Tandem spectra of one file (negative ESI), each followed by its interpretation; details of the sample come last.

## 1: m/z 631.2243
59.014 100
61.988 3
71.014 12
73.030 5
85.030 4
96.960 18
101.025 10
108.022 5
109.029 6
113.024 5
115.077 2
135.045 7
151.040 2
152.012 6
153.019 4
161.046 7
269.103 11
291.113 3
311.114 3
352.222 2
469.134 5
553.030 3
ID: The ion is C28H39O16-. (p = 0.90). Energy setting: 27.5.

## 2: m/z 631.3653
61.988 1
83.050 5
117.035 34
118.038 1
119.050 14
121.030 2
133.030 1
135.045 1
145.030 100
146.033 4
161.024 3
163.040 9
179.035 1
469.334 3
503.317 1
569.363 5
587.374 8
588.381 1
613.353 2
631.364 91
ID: C39H51O7-; most likely C39H52O7 as [M-H]-. No structure assigned. (p = 0.99). Energy setting: 27.5.
Possible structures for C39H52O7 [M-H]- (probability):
C=C1C(C)CCC2(C(=O)O)CCC3(C)C(=CCC4C5(C)CC(O)C(O)C(C)(COC(=O)C=Cc6ccc(O)cc6)C5CCC43C)C12 0.08
3-O-trans-p-coumaroyl actinidic acid, C=C1CCC2(C(=O)O)CCC3(C)C(=CCC4C5(C)CC(O)C(OC(=O)C=Cc6ccc(O)cc6)C(C)(CO)C5CCC43C)C2C1C 0.04
other 0.88

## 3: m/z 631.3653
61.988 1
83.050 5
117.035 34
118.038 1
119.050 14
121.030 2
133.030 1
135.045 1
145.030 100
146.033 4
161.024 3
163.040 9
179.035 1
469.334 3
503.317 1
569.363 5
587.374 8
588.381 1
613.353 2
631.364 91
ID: C39H51O7-; most likely C39H52O7 as [M-H]-. No structure assigned. (p = 0.99). Energy setting: 27.5.
Possible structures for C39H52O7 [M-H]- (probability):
C=C1C(C)CCC2(C(=O)O)CCC3(C)C(=CCC4C5(C)CC(O)C(O)C(C)(COC(=O)C=Cc6ccc(O)cc6)C5CCC43C)C12 0.08
3-O-trans-p-coumaroyl actinidic acid, C=C1CCC2(C(=O)O)CCC3(C)C(=CCC4C5(C)CC(O)C(OC(=O)C=Cc6ccc(O)cc6)C(C)(CO)C5CCC43C)C2C1C 0.04
other 0.88

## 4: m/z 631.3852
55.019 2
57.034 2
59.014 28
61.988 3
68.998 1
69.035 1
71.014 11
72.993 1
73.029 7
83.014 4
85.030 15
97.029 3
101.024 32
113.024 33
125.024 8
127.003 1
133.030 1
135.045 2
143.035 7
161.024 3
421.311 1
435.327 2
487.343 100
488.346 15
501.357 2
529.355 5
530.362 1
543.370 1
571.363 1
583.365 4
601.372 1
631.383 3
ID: C36H55O9-; most likely C36H56O9 as [M-H]-. No structure assigned. (p = 0.92). Energy setting: 27.5.

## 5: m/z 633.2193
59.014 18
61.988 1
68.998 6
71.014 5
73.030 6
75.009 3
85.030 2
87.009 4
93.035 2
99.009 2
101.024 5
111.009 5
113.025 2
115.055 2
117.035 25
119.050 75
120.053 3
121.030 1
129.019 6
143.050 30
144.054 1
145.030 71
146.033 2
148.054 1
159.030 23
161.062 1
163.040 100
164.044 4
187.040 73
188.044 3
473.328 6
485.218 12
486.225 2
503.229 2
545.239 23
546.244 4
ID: C31H37O14-; most likely C31H38O14 as [M-H]-. No structure assigned. (p = 0.84). Energy setting: 27.5.

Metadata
Species named by the depositors: Perilla frutescens
Mass spectrometer: Q Exactive
Study: Reference metabolome of Perilla frutescens, several tissues, redundant spectra removed
